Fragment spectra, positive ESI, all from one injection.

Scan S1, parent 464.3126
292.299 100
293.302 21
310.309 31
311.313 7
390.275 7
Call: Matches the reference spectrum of LPE O-18:2: C23H46NO6P, ion [M+H]+. Belongs to ether lysophosphatidylethanolamine. Elutes at 7.1 min.
Assigned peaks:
- 292.299 = C20H38N+ (C3H9O6P lost)
- 310.309 = C20H40NO+ (C3H7O5P lost)
- 390.275 = C20H41NO4P+ (C3H6O2 lost)

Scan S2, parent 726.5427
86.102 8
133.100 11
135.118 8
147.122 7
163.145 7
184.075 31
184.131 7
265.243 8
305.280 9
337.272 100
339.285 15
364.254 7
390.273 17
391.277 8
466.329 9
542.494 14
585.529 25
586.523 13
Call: The ion is C41H77NO7P+. Class: Glycerophospholipids. Elutes at 7.0 min.
Assigned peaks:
- 133.100 = C10H13+
- 184.075 = C12H10NO+
- 337.272 = C21H37O3+
- 466.329 = C23H49NO6P+
- 542.494 = C36H64NO2+ (C5H13O5P lost)

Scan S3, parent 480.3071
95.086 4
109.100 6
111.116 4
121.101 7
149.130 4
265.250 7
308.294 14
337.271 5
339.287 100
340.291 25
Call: Fragments are those of a lysophosphatidylethanolamine. Mass fits LPE 18:1, C23H46NO7P, as [M+H]+. Elutes at 6.8 min.
Assigned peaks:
- 95.086 = C7H11+
- 109.100 = C8H13+
- 111.116 = C8H15+
- 121.101 = C9H13+
- 308.294 = C20H38NO+ (C3H9O6P lost)

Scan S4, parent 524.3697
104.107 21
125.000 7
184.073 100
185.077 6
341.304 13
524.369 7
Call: Level 3: LPC 18:0 | C26H54NO7P | [M+H]+. Branching and the place of the chain on the backbone are not determined. Elutes at 7.5 min.
Assigned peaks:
- 104.107 = C5H14NO+
- 125.000 = C2H6O4P+
- 184.073 = C5H15NO4P+
- 341.304 = C21H41O3+ (C5H14NO4P lost)
- 524.369 = C26H55NO7P+ precursor

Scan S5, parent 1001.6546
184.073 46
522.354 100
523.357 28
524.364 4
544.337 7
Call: Unknown. Elutes at 6.9 min.

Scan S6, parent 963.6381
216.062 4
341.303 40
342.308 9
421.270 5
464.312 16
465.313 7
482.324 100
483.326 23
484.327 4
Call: The ion is C46H97N2O14P2+. Class: Glycerophospholipids. Elutes at 7.4 min.
Assigned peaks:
- 216.062 = C5H15NO6P+
- 341.303 = C21H41O3+
- 464.312 = C23H47NO6P+

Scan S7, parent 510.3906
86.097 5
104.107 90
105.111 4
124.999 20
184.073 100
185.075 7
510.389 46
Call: LPC O-18:0, C26H56NO6P, [M+H]+ (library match). Compound class: ether lysophosphatidylcholine. Elutes at 7.6 min.
Assigned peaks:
- 86.097 = C5H12N+
- 104.107 = C5H14NO+
- 124.999 = C2H6O4P+
- 184.073 = C5H15NO4P+
- 510.389 = C26H57NO6P+ precursor

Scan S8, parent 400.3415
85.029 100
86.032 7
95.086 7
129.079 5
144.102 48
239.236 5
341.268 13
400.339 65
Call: Level 3: CAR 16:0 | C23H45NO4 | [M+H]+. Branching and the place of the chain on the backbone are not determined. Elutes at 7.4 min.
Assigned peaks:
- 85.029 = C4H5O2+
- 95.086 = C7H11+
- 144.102 = C7H14NO2+
- 239.236 = C16H31O+ (C7H15NO3 lost)
- 341.268 = C20H37O4+ (C3H9N lost)
- 400.339 = C23H46NO4+ precursor

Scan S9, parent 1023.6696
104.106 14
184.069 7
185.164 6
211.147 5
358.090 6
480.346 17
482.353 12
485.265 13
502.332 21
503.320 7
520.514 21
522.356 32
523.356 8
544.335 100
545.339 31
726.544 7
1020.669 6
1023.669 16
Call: No confident match or formula. Elutes at 7.0 min.

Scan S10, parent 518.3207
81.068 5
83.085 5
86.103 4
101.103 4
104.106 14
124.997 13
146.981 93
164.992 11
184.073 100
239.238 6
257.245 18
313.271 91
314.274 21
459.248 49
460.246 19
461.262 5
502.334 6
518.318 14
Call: The ion is C24H50NNaO7P+. Class: Glycerophospholipids. Elutes at 6.7 min.
Assigned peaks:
- 83.085 = C6H11+
- 146.981 = C2H5NaO4P+
- 164.992 = C2H7NaO5P+
- 459.248 = C21H41NaO7P+ (C3H9N lost)
- 461.262 = C21H43NaO7P+ (C3H7N lost)
- 518.318 = C24H50NNaO7P+ precursor

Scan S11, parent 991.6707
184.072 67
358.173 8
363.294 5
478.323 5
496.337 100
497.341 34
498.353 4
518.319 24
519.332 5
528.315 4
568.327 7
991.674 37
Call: The ion is C48H101N2O14P2+. Class: Glycerophospholipids. Elutes at 6.7 min.
Assigned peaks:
- 184.072 = C9H12O4+•
- 991.674 = C48H101N2O14P2+ precursor

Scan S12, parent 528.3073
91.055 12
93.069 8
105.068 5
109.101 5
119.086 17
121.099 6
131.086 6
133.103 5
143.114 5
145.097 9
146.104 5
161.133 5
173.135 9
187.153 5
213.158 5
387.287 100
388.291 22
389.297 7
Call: [M+H]+ of LPE 22:5, C27H46NO7P (rule-based lipid annotation). Elutes at 6.6 min.
Assigned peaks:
- 91.055 = C7H7+
- 93.069 = C7H9+
- 109.101 = C8H13+
- 119.086 = C9H11+
- 131.086 = C10H11+
- 161.133 = C12H17+
- 387.287 = C25H39O3+ (C2H8NO4P lost)

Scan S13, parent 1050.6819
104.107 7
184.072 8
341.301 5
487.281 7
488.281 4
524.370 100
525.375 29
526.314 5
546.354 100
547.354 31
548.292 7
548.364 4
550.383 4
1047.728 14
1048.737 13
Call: No confident match or formula. Elutes at 7.4 min.

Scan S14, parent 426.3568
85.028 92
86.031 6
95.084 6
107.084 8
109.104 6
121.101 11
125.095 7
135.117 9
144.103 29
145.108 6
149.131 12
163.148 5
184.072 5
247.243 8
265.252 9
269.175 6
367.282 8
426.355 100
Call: CAR 18:1, C25H47NO4, [M+H]+; acylcarnitine by its class-specific fragments. Elutes at 7.6 min.
Assigned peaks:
- 85.028 = C4H5O2+
- 107.084 = C8H11+
- 121.101 = C9H13+
- 125.095 = C8H13O+
- 135.117 = C10H15+
- 163.148 = C12H19+
- 265.252 = C18H33O+ (C7H15NO3 lost)
- 269.175 = C15H25O4+ (C10H23N lost)
- 426.355 = C25H48NO4+ precursor

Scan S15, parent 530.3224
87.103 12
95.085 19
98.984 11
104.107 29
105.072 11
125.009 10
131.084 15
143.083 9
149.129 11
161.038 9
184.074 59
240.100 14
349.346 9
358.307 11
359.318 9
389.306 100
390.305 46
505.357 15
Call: The ion is C27H49NO7P+. Class: Glycerophospholipids. Elutes at 6.9 min.
Assigned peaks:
- 95.085 = C7H11+
- 98.984 = H4O4P+
- 104.107 = C5H14NO+
- 131.084 = C10H11+
- 349.346 = C24H45O+ (C3H4NO6P lost)
- 389.306 = C25H41O3+ (C2H8NO4P lost)

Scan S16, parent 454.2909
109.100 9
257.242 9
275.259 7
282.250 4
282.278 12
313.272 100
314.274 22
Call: [M+H]+ of LPE 16:0, C21H44NO7P (rule-based lipid annotation). Elutes at 6.6 min.
Assigned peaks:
- 109.100 = C8H13+
- 282.278 = C18H36NO+ (C3H9O6P lost)
- 313.272 = C19H37O3+ (C2H8NO4P lost)

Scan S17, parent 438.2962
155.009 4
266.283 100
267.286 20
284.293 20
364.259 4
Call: C21H44NO6P, seen as [M+H]+: LPE O-16:1. Compound class: ether lysophosphatidylethanolamine. Elutes at 6.9 min.
Assigned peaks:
- 155.009 = C3H8O5P+
- 266.283 = C18H36N+ (C3H9O6P lost)
- 284.293 = C18H38NO+ (C3H7O5P lost)
- 364.259 = C18H39NO4P+ (C3H6O2 lost)

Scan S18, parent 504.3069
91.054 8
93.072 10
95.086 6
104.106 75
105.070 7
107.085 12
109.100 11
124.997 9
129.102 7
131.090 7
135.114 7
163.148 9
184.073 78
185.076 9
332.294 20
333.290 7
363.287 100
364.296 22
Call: The ion is C25H47NO7P+. Class: Glycerophospholipids. Elutes at 6.7 min.
Assigned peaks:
- 91.054 = C7H7+
- 95.086 = C7H11+
- 104.106 = C5H14NO+
- 105.070 = C8H9+
- 107.085 = C8H11+
- 109.100 = C8H13+
- 163.148 = C12H19+
- 184.073 = C5H15NO4P+
- 332.294 = C22H38NO+ (C3H9O6P lost)
- 363.287 = C23H39O3+ (C2H8NO4P lost)
- 364.296 = C19H43NO3P+ (C6H4O4 lost)

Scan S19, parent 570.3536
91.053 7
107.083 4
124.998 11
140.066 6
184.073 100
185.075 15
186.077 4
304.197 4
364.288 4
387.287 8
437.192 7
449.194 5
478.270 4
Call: [M+H]+ of LPC 22:5, C30H52NO7P (rule-based lipid annotation). Elutes at 6.7 min.
Assigned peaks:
- 184.073 = C5H15NO4P+

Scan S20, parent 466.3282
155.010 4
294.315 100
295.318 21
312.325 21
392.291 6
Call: C23H49NO6P+; most likely C23H48NO6P as [M+H]+. No structure assigned. Class: Glycerophospholipids. Elutes at 7.6 min.
Possible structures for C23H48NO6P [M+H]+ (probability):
- CCCCCCCCC=CCCCCCCCCNCCOP(=O)(O)OCC(O)CO (in silico): 9%
- not listed: 91%
Assigned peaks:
- 155.010 = C3H8O5P+
- 294.315 = C20H40N+ (C3H9O6P lost)
- 312.325 = C20H42NO+ (C3H7O5P lost)
- 392.291 = C20H43NO4P+ (C3H6O2 lost)

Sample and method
Sample origin: Homo sapiens
Acquired on: maXis
Sample: material: sputum; extract: ethyl acetate and methanol; clinical group: cystic fibrosis; method: Bruker maXis Impact II, C18 reversed-phase LC-MS/MS
Title: Longitudinal CF Sputum Samples
